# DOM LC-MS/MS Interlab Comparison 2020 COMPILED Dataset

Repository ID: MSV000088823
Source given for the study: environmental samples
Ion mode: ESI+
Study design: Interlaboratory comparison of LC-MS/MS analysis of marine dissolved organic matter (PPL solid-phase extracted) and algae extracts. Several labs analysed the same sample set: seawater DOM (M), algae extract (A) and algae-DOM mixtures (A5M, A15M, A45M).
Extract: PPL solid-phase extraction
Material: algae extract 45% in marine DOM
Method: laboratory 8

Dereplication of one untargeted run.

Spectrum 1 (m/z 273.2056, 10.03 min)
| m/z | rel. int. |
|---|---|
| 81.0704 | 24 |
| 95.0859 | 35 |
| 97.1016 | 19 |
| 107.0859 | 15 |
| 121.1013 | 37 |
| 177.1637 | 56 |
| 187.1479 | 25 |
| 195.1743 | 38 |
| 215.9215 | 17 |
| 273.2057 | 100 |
Likely formula C15H28O4 ([M+H]+, ion C15H29O4+). Likely class: Fatty Acyls. (p = 0.96).
Peak formulas, by exact mass: 273.2057 precursor; 195.1743 C13H23O+ (loss of C2H6O3); 187.1479 C14H19+ (loss of CH10O4); 177.1637 C13H21+ (loss of C2H8O4); 121.1013 C9H13+; 107.0859 C8H11+; 97.1016 C7H13+; 95.0859 C7H11+; 81.0704 C6H9+
Structure candidates for C15H28O4 [M+H]+, most likely first: 14-methoxy-14-oxotetradecanoic acid, COC(=O)CCCCCCCCCCCCC(=O)O 43%; Pentadecanedioic acid, O=C(O)CCCCCCCCCCCCCC(=O)O 6%; none of these 51%

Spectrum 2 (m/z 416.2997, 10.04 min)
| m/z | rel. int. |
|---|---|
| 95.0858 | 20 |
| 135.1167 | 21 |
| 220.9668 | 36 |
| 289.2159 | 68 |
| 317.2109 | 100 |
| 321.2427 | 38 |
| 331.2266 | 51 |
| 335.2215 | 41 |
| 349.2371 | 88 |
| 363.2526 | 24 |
Likely formula C22H38O6 ([M+NH4]+, ion C22H42NO6+). (p = 0.96).
Peak formulas, by exact mass: 363.2526 C22H35O4+ (loss of 2 H2O + NH3); 349.2371 C21H33O4+ (loss of CH9NO2); 335.2215 C20H31O4+ (loss of C2H11NO2); 331.2266 C21H31O3+ (loss of CH11NO3); 321.2427 C20H33O3+ (loss of C2H9NO3); 317.2109 C20H29O3+ (loss of C2H13NO3); 289.2159 C19H29O2+; 135.1167 C10H15+; 95.0858 C7H11+

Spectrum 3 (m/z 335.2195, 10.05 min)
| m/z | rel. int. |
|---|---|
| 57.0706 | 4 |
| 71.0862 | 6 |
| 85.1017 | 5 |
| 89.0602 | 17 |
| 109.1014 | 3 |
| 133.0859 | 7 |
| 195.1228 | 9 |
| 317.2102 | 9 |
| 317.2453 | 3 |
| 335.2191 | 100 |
Ion formula C18H32NaO4+; adduct and structure open. Another ion of the same compound would help confirm this. (p = 0.98).
Peak formulas, by exact mass: 335.2191 precursor; 317.2102 C18H30NaO3+ (loss of H2O); 109.1014 C8H13+; 85.1017 C6H13+; 71.0862 C5H11+; 57.0706 C4H9+

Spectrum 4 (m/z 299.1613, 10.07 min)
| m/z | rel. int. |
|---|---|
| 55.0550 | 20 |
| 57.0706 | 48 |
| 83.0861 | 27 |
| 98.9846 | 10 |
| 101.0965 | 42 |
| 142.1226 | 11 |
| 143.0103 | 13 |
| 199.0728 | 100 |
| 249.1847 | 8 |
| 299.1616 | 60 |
Ion formula C12H28O6P+; adduct and structure open. Likely class: Organic phosphoric acids and derivatives. (p = 1.00).
Peak formulas, by exact mass: 299.1616 precursor; 199.0728 C6H16O5P+; 143.0103 C2H8O5P+; 101.0965 C6H13O+; 98.9846 H4O4P+; 83.0861 C6H11+; 57.0706 C4H9+; 55.0550 C4H7+

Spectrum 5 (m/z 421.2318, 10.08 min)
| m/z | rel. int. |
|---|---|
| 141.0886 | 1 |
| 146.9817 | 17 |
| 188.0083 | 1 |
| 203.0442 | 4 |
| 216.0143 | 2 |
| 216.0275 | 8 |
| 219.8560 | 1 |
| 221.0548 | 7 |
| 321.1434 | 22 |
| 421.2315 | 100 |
Likely formula C18H39O7P ([M+Na]+, ion C18H39NaO7P+). Likely class: Organic phosphoric acids and derivatives. (p = 0.98).
Peak formulas, by exact mass: 421.2315 precursor; 321.1434 C12H27NaO6P+; 221.0548 C6H15NaO5P+; 203.0442 C6H13NaO4P+; 146.9817 C2H5NaO4P+
Structure candidates for C18H39O7P [M+Na]+, most likely first: Tri(butoxyethyl)phosphate, CCCCOCCOP(=O)(OCCOCCCC)OCCOCCCC 17%; none of these 83%

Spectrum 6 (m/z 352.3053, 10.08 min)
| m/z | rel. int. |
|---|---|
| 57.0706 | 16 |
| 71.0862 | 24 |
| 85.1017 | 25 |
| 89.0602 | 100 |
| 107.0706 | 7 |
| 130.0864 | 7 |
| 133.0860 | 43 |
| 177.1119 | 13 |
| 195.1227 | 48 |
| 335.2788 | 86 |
Likely formula C18H38O5 ([M+NH4]+, ion C18H42NO5+). Likely class: Organooxygen compounds. (p = 0.97).
Peak formulas, by exact mass: 335.2788 C18H39O5+ (loss of NH3); 195.1227 C8H19O5+; 107.0706 C4H11O3+; 85.1017 C6H13+; 71.0862 C5H11+; 57.0706 C4H9+
Structure candidates for C18H38O5 [M+NH4]+, most likely first: 2-[2-[2-(2-decoxyethoxy)ethoxy]ethoxy]ethanol, CCCCCCCCCCOCCOCCOCCOCCO 37%; 2-[2-[2-[2-(8-methylnonoxy)ethoxy]ethoxy]ethoxy]ethanol, CC(C)CCCCCCCOCCOCCOCCOCCO 5%; none of these 58%

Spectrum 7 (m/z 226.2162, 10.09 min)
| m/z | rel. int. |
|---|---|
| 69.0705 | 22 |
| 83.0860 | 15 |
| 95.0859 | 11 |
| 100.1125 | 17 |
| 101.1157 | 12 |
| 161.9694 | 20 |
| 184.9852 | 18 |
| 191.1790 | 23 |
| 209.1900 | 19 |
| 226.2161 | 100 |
Ion formula C14H28NO+; adduct and structure open. (p = 0.95).
Peak formulas, by exact mass: 226.2161 precursor; 209.1900 C14H25O+ (loss of NH3); 191.1790 C14H23+ (loss of H2O + NH3); 100.1125 C6H14N+; 95.0859 C7H11+; 83.0860 C6H11+; 69.0705 C5H9+

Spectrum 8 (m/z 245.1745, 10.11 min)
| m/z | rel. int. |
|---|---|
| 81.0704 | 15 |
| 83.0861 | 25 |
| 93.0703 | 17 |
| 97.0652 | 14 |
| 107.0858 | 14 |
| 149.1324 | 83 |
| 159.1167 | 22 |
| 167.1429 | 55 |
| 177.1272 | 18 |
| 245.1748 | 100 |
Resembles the [M+H]+ spectrum of Dodecanedioic acid (O=C(O)CCCCCCCCCCC(=O)O, m/z 231.1591); the precursor differs by +CH2. 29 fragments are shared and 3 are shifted. So [M+H]+ of C13H24O4. Most simply one more CH2 (methylated form or homolog), position undetermined. The link is tentative.
Peak formulas, by exact mass: 245.1748 precursor; 177.1272 C12H17O+ (loss of CH8O3); 167.1429 C11H19O+ (loss of C2H6O3); 159.1167 C12H15+ (loss of CH10O4); 149.1324 C11H17+ (loss of C2H8O4); 107.0858 C8H11+; 97.0652 C6H9O+; 93.0703 C7H9+; 83.0861 C6H11+; 81.0704 C6H9+

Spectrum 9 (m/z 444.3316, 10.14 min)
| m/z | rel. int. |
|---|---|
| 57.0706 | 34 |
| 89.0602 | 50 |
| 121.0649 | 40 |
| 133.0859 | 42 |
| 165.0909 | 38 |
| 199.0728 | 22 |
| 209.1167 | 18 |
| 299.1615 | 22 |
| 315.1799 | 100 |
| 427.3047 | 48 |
Ion formula C24H46NO6+; adduct and structure open. Likely class: Benzene and substituted derivatives. (p = 1.00).
Peak formulas, by exact mass: 427.3047 C24H43O6+ (loss of NH3); 315.1799 C16H27O6+; 209.1167 C12H17O3+; 165.0909 C10H13O2+; 121.0649 C8H9O+; 57.0706 C4H9+

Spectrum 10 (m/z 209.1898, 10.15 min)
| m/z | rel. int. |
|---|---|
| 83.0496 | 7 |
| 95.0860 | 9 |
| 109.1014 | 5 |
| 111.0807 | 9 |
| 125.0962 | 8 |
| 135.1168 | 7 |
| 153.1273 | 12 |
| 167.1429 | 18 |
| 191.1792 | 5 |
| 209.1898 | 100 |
Ion formula C14H25O+; adduct and structure open. (p = 1.00).
Peak formulas, by exact mass: 209.1898 precursor; 191.1792 C14H23+ (loss of H2O); 167.1429 C11H19O+ (loss of C3H6); 153.1273 C10H17O+ (loss of C4H8); 135.1168 C10H15+ (loss of C4H10O); 125.0962 C8H13O+ (loss of C6H12); 111.0807 C7H11O+ (loss of C7H14); 109.1014 C8H13+; 95.0860 C7H11+; 83.0496 C5H7O+

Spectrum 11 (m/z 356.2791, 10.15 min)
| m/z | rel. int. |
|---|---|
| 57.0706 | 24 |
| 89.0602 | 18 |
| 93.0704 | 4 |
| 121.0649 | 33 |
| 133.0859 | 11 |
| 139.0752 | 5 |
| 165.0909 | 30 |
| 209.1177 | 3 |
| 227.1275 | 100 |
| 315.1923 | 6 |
Ion formula C20H38NO4+; adduct and structure open. Likely class: Benzene and substituted derivatives. (p = 1.00).
Peak formulas, by exact mass: 227.1275 C12H19O4+; 165.0909 C10H13O2+; 139.0752 C8H11O2+; 121.0649 C8H9O+; 57.0706 C4H9+

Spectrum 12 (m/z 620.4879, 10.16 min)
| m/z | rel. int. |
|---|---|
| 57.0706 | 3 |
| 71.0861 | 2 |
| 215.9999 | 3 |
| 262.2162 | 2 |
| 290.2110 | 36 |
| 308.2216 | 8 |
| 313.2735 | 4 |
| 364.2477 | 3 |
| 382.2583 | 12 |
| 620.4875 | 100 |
Ion formula probably C37H66NO6+. (p = 0.84).
Peak formulas, by exact mass: 620.4875 precursor; 382.2583 C21H36NO5+; 364.2477 C21H34NO4+; 313.2735 C19H37O3+; 308.2216 C18H30NO3+; 290.2110 C18H28NO2+; 262.2162 C17H28NO+; 71.0861 C5H11+; 57.0706 C4H9+

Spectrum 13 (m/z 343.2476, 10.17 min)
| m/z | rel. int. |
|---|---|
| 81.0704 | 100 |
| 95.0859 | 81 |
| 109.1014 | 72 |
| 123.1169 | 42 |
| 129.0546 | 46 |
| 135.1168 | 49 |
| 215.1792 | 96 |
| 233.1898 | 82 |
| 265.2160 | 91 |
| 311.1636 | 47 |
Ion formula C19H35O5+; adduct and structure open. Likely class: Fatty Acyls. (p = 1.00).
Peak formulas, by exact mass: 265.2160 C17H29O2+ (loss of C2H6O3); 233.1898 C16H25O+; 215.1792 C16H23+; 135.1168 C10H15+; 129.0546 C6H9O3+; 123.1169 C9H15+; 109.1014 C8H13+; 95.0859 C7H11+; 81.0704 C6H9+

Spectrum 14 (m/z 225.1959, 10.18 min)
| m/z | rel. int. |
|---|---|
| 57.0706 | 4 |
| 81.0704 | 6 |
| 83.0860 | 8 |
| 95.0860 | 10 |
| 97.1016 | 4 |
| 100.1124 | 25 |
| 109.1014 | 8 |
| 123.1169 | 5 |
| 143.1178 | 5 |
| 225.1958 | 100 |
Likely formula C13H24N2O ([M+H]+, ion C13H25N2O+). (p = 0.97).
Peak formulas, by exact mass: 225.1958 precursor; 143.1178 C7H15N2O+ (loss of C6H10); 123.1169 C9H15+; 109.1014 C8H13+; 100.1124 C6H14N+; 97.1016 C7H13+; 95.0860 C7H11+; 83.0860 C6H11+; 81.0704 C6H9+; 57.0706 C4H9+
Structure candidates for C13H24N2O [M+H]+, most likely first: Dicyclohexylurea, O=C(NC1CCCCC1)NC1CCCCC1 11%; none of these 89%

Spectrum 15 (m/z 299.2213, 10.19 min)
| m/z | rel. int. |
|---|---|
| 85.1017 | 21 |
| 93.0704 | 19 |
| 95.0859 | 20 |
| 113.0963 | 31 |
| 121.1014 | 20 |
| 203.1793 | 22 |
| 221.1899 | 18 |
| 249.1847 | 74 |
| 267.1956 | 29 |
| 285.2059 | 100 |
Likely formula C17H30O4 ([M+H]+, ion C17H31O4+). (p = 0.94).
Peak formulas, by exact mass: 285.2059 C16H29O4+ (loss of CH2); 267.1956 C16H27O3+ (loss of CH4O); 249.1847 C16H25O2+ (loss of CH6O2); 221.1899 C15H25O+ (loss of C2H6O3); 203.1793 C15H23+ (loss of C2H8O4); 121.1014 C9H13+; 113.0963 C7H13O+; 95.0859 C7H11+; 93.0704 C7H9+; 85.1017 C6H13+

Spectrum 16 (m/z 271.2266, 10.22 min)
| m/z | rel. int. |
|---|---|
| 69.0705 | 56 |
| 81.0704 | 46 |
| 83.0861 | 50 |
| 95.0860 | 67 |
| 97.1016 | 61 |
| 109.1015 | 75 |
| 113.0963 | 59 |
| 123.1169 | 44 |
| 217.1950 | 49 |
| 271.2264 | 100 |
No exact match. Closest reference: 9,10-Dihydroxystearic acid, CCCCCCCCC(O)C(O)CCCCCCCC(=O)O ([M+H-H2O]+ 299.2581), shifted by -28.0313 (-C2H4). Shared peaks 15, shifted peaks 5. Ion formula C16H31O3+. The formula is firmer than the structure.
Peak formulas, by exact mass: 271.2264 precursor; 217.1950 C16H25+ (loss of 3 H2O); 123.1169 C9H15+; 113.0963 C7H13O+; 109.1015 C8H13+; 97.1016 C7H13+; 95.0860 C7H11+; 83.0861 C6H11+; 81.0704 C6H9+; 69.0705 C5H9+

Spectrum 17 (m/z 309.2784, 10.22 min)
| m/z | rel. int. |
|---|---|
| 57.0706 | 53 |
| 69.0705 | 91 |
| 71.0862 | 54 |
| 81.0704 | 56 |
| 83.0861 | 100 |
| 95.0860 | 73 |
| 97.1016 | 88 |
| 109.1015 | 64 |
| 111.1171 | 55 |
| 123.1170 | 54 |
Level 3: related to FA 18:2, with +C2H4 (+28.0313 Da). 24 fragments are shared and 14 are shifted. That gives C20H36O2 ([M+H]+). Likely change: C2H4 more (chain two carbons longer, or two methyls). The formula is firmer than the structure.
Peak formulas, by exact mass: 123.1170 C9H15+; 111.1171 C8H15+; 109.1015 C8H13+; 97.1016 C7H13+; 95.0860 C7H11+; 83.0861 C6H11+; 81.0704 C6H9+; 71.0862 C5H11+; 69.0705 C5H9+; 57.0706 C4H9+

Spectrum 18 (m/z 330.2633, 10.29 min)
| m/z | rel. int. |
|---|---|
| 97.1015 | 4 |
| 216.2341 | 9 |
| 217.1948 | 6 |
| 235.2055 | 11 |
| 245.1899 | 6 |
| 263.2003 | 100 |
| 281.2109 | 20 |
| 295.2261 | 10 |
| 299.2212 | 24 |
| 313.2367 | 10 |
Ion formula C18H36NO4+; adduct and structure open. (p = 1.00).
Peak formulas, by exact mass: 313.2367 C18H33O4+ (loss of NH3); 299.2212 C17H31O4+ (loss of CH5N); 295.2261 C18H31O3+ (loss of H2O + NH3); 281.2109 C17H29O3+ (loss of CH7NO); 263.2003 C17H27O2+ (loss of CH9NO2); 245.1899 C17H25O+ (loss of CH11NO3); 235.2055 C16H27O+ (loss of C2H9NO3); 217.1948 C16H25+; 97.1015 C7H13+

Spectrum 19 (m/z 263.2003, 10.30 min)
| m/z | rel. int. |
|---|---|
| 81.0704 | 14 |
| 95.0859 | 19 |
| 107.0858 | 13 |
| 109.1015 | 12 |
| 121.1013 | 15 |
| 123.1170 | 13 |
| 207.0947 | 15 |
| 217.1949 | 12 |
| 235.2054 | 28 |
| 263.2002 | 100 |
Ion formula C17H27O2+; adduct and structure open. (p = 1.00) Co-elutes with 18, which gives this ion as a fragment: possibly formed in the source.
Peak formulas, by exact mass: 263.2002 precursor; 235.2054 C16H27O+ (loss of CO); 217.1949 C16H25+ (loss of CH2O2); 123.1170 C9H15+; 121.1013 C9H13+; 109.1015 C8H13+; 107.0858 C8H11+; 95.0859 C7H11+; 81.0704 C6H9+

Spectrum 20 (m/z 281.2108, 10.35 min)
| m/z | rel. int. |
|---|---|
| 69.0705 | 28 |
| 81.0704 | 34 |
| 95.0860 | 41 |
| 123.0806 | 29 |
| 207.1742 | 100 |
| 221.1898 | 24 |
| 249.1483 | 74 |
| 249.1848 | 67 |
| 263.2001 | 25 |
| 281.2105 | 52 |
Ion formula C17H29O3+; adduct and structure open. (p = 1.00).
Peak formulas, by exact mass: 281.2105 precursor; 263.2001 C17H27O2+ (loss of H2O); 249.1848 C16H25O2+ (loss of CH4O); 221.1898 C15H25O+ (loss of C2H4O2); 207.1742 C14H23O+ (loss of C3H6O2); 123.0806 C8H11O+; 95.0860 C7H11+; 81.0704 C6H9+; 69.0705 C5H9+

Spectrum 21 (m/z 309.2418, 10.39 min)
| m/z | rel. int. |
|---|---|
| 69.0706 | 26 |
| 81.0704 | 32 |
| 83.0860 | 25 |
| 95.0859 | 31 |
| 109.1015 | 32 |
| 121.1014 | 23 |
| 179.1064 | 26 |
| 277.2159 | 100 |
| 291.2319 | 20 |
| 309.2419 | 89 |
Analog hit: FA 18:1;O methyl ester | [M+H-H2O]+ | delta +13.9793 | +O -H2. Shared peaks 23, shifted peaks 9. Ion formula C19H33O3+. Treat the relationship as a lead only.
Peak formulas, by exact mass: 309.2419 precursor; 277.2159 C18H29O2+ (loss of CH4O); 179.1064 C11H15O2+; 121.1014 C9H13+; 109.1015 C8H13+; 95.0859 C7H11+; 83.0860 C6H11+; 81.0704 C6H9+; 69.0706 C5H9+

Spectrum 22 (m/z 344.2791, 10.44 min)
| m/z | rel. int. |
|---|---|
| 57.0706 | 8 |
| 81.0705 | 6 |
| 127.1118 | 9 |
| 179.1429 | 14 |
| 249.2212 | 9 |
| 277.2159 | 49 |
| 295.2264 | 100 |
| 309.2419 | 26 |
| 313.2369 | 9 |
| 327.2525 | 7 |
Ion formula C19H38NO4+; adduct and structure open. Likely class: Fatty Acyls. (p = 1.00).
Peak formulas, by exact mass: 327.2525 C19H35O4+ (loss of NH3); 313.2369 C18H33O4+ (loss of CH5N); 309.2419 C19H33O3+ (loss of H2O + NH3); 295.2264 C18H31O3+ (loss of CH7NO); 277.2159 C18H29O2+ (loss of CH9NO2); 249.2212 C17H29O+ (loss of C2H9NO3); 179.1429 C12H19O+; 127.1118 C8H15O+; 81.0705 C6H9+; 57.0706 C4H9+

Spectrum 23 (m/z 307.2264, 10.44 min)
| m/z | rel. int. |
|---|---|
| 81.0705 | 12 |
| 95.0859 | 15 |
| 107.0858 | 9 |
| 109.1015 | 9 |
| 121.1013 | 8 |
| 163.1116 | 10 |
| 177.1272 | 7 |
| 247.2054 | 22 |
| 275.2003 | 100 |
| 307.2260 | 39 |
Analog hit: FA 18:2;O3 | [M+H-2H2O]+ | delta +14.0157 | +CH2. (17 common, 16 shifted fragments) Ion formula C19H31O3+. Likely change: one more CH2 (methylated form or homolog). Treat the relationship as a lead only.
Peak formulas, by exact mass: 307.2260 precursor; 275.2003 C18H27O2+ (loss of CH4O); 247.2054 C17H27O+ (loss of C2H4O2); 177.1272 C12H17O+; 163.1116 C11H15O+; 121.1013 C9H13+; 109.1015 C8H13+; 107.0858 C8H11+; 95.0859 C7H11+; 81.0705 C6H9+

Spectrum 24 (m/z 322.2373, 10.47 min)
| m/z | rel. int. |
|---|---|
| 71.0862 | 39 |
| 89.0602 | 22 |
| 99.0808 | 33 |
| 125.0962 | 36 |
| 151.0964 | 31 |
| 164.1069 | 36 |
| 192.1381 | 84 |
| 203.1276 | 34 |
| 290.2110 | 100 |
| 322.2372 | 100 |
Likely formula C19H31NO3 ([M+H]+, ion C19H32NO3+). Likely class: Organooxygen compounds. (p = 0.98).
Peak formulas, by exact mass: 322.2372 precursor; 290.2110 C18H28NO2+ (loss of CH4O); 192.1381 C12H18NO+; 164.1069 C10H14NO+; 125.0962 C8H13O+; 99.0808 C6H11O+; 71.0862 C5H11+

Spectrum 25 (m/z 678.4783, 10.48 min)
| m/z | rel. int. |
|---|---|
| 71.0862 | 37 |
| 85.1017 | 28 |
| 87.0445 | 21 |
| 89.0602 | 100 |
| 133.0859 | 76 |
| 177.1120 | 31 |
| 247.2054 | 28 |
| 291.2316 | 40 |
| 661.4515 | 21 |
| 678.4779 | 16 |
Ion formula C35H68NO11+; adduct and structure open. (p = 0.99).
Peak formulas, by exact mass: 678.4779 precursor; 661.4515 C35H65O11+ (loss of NH3); 291.2316 C19H31O2+; 247.2054 C17H27O+; 177.1120 C8H17O4+; 133.0859 C6H13O3+; 89.0602 C4H9O2+; 87.0445 C4H7O2+; 85.1017 C6H13+; 71.0862 C5H11+

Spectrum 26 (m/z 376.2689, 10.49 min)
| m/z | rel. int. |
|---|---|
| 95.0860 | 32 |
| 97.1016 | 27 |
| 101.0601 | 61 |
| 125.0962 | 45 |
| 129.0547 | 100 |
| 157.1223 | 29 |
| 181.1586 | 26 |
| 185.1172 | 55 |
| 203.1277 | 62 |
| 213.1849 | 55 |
Likely formula C19H34O6 ([M+NH4]+, ion C19H38NO6+). Likely class: Fatty Acyls. (p = 0.89).
Peak formulas, by exact mass: 213.1849 C13H25O2+; 203.1277 C10H19O4+; 185.1172 C10H17O3+; 181.1586 C12H21O+; 157.1223 C9H17O2+; 129.0547 C6H9O3+; 125.0962 C8H13O+; 101.0601 C5H9O2+; 97.1016 C7H13+; 95.0860 C7H11+

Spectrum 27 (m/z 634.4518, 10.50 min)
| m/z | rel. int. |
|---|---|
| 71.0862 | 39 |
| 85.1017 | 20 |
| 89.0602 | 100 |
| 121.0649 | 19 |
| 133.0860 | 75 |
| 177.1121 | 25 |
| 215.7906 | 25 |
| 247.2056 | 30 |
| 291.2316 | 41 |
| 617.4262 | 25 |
Ion formula C33H64NO10+; adduct and structure open. (p = 1.00).
Peak formulas, by exact mass: 617.4262 C33H61O10+ (loss of NH3); 291.2316 C19H31O2+; 247.2056 C17H27O+; 177.1121 C8H17O4+; 133.0860 C6H13O3+; 121.0649 C8H9O+; 89.0602 C4H9O2+; 85.1017 C6H13+; 71.0862 C5H11+

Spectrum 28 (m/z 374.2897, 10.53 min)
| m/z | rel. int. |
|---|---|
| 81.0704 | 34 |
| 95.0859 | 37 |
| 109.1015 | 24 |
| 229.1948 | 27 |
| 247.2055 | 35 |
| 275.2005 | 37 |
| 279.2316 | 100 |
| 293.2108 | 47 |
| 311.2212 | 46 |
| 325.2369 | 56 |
Ion formula C20H40NO5+; adduct and structure open. (p = 1.00).
Peak formulas, by exact mass: 325.2369 C19H33O4+ (loss of CH7NO); 311.2212 C18H31O4+ (loss of C2H9NO); 293.2108 C18H29O3+ (loss of C2H11NO2); 279.2316 C18H31O2+ (loss of C2H9NO3); 275.2005 C18H27O2+ (loss of C2H13NO3); 247.2055 C17H27O+; 229.1948 C17H25+; 109.1015 C8H13+; 95.0859 C7H11+; 81.0704 C6H9+

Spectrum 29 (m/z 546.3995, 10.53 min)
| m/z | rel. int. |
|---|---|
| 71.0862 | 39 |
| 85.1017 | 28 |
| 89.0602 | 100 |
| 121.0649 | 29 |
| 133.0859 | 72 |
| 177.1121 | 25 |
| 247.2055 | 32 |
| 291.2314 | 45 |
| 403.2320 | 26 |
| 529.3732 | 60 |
Ion formula C29H56NO8+; adduct and structure open. Likely class: Benzene and substituted derivatives. (p = 1.00).
Peak formulas, by exact mass: 529.3732 C29H53O8+ (loss of NH3); 403.2320 C20H35O8+; 291.2314 C19H31O2+; 247.2055 C17H27O+; 121.0649 C8H9O+; 85.1017 C6H13+; 71.0862 C5H11+

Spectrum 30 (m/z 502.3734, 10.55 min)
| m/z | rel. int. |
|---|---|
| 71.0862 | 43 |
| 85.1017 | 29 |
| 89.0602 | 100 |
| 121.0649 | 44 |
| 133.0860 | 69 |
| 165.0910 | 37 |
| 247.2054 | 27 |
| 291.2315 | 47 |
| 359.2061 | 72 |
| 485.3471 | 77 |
Ion formula C27H52NO7+; adduct and structure open. Likely class: Benzene and substituted derivatives. (p = 1.00).
Peak formulas, by exact mass: 485.3471 C27H49O7+ (loss of NH3); 359.2061 C18H31O7+; 247.2054 C17H27O+; 165.0910 C10H13O2+; 121.0649 C8H9O+; 85.1017 C6H13+; 71.0862 C5H11+

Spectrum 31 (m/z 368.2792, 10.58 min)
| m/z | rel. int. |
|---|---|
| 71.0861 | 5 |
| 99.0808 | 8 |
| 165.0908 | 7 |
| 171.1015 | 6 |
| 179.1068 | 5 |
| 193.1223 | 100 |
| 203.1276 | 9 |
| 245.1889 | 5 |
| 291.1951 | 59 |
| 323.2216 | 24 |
Ion formula probably C21H38NO4+. (p = 0.64).
Peak formulas, by exact mass: 323.2216 C19H31O4+ (loss of C2H7N); 291.1951 C18H27O3+ (loss of C3H11NO); 203.1276 C10H19O4+; 193.1223 C12H17O2+; 179.1068 C11H15O2+; 171.1015 C9H15O3+; 165.0908 C10H13O2+; 99.0808 C6H11O+; 71.0861 C5H11+

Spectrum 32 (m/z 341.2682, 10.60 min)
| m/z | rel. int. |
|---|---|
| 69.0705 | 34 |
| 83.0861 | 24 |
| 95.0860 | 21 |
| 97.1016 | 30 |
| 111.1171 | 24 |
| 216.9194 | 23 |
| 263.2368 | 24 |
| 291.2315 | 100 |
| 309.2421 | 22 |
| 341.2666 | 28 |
Likely formula C20H36O4 ([M+H]+, ion C20H37O4+). (p = 0.83).
Peak formulas, by exact mass: 341.2666 precursor; 309.2421 C19H33O3+ (loss of CH4O); 291.2315 C19H31O2+ (loss of CH6O2); 263.2368 C18H31O+ (loss of C2H6O3); 111.1171 C8H15+; 97.1016 C7H13+; 95.0860 C7H11+; 83.0861 C6H11+; 69.0705 C5H9+

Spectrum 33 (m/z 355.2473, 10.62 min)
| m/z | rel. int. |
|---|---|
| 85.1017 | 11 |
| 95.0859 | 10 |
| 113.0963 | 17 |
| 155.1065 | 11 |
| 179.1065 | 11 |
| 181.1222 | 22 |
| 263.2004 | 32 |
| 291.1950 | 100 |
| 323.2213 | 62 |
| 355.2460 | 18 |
Likely formula C20H34O5 ([M+H]+, ion C20H35O5+). (p = 0.94).
Peak formulas, by exact mass: 355.2460 precursor; 323.2213 C19H31O4+ (loss of CH4O); 291.1950 C18H27O3+ (loss of C2H8O2); 263.2004 C17H27O2+ (loss of C3H8O3); 181.1222 C11H17O2+; 179.1065 C11H15O2+; 155.1065 C9H15O2+; 113.0963 C7H13O+; 95.0859 C7H11+; 85.1017 C6H13+

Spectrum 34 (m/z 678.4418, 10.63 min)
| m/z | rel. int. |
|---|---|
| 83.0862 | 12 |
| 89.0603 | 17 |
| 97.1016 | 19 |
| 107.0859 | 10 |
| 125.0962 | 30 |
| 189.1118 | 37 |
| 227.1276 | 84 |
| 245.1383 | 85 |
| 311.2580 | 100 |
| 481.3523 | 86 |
Likely formula C34H60O12 ([M+NH4]+, ion C34H64NO12+). (p = 0.94).
Peak formulas, by exact mass: 481.3523 C28H49O6+; 311.2580 C19H35O3+; 245.1383 C12H21O5+; 227.1276 C12H19O4+; 189.1118 C9H17O4+; 125.0962 C8H13O+; 107.0859 C8H11+; 97.1016 C7H13+; 89.0603 C4H9O2+; 83.0862 C6H11+

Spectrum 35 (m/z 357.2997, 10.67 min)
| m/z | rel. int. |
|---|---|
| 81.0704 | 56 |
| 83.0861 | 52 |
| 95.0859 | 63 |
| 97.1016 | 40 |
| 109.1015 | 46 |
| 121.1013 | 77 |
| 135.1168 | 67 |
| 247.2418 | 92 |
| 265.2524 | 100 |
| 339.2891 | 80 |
[M+H]+ of MG 18:1, C21H40O4; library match, given at the level the spectrum supports. Belongs to monoacylglycerol.
Peak formulas, by exact mass: 339.2891 C21H39O3+ (loss of H2O); 265.2524 C18H33O+ (loss of C3H8O3); 247.2418 C18H31+; 135.1168 C10H15+; 121.1013 C9H13+; 109.1015 C8H13+; 97.1016 C7H13+; 95.0859 C7H11+; 83.0861 C6H11+; 81.0704 C6H9+

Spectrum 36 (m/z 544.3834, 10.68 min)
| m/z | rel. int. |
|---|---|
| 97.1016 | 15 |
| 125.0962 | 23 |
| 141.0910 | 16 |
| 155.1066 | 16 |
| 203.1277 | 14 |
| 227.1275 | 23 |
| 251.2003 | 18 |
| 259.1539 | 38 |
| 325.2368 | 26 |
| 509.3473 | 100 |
Likely formula C29H50O8 ([M+NH4]+, ion C29H54NO8+). (p = 0.98).
Peak formulas, by exact mass: 509.3473 C29H49O7+ (loss of H2O + NH3); 325.2368 C19H33O4+; 259.1539 C13H23O5+; 251.2003 C16H27O2+; 227.1275 C12H19O4+; 203.1277 C10H19O4+; 155.1066 C9H15O2+; 141.0910 C8H13O2+; 125.0962 C8H13O+; 97.1016 C7H13+

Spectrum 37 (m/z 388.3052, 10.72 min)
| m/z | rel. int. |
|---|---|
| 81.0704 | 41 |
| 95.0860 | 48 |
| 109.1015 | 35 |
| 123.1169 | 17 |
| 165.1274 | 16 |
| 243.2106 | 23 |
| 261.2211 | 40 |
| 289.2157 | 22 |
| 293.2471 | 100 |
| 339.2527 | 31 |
Ion formula C21H42NO5+; adduct and structure open. (p = 1.00).
Peak formulas, by exact mass: 339.2527 C20H35O4+ (loss of CH7NO); 293.2471 C19H33O2+ (loss of C2H9NO3); 289.2157 C19H29O2+ (loss of C2H13NO3); 261.2211 C18H29O+; 243.2106 C18H27+; 165.1274 C11H17O+; 123.1169 C9H15+; 109.1015 C8H13+; 95.0860 C7H11+; 81.0704 C6H9+

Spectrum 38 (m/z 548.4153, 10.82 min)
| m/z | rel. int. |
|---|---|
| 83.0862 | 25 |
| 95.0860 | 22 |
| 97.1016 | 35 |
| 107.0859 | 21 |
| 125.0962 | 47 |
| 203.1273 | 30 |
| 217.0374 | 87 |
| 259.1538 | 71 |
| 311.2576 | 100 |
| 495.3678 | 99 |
Likely formula C29H54O8 ([M+NH4]+, ion C29H58NO8+). (p = 0.97).
Peak formulas, by exact mass: 495.3678 C29H51O6+ (loss of 2 H2O + NH3); 311.2576 C19H35O3+; 259.1538 C13H23O5+; 203.1273 C10H19O4+; 125.0962 C8H13O+; 107.0859 C8H11+; 97.1016 C7H13+; 95.0860 C7H11+; 83.0862 C6H11+
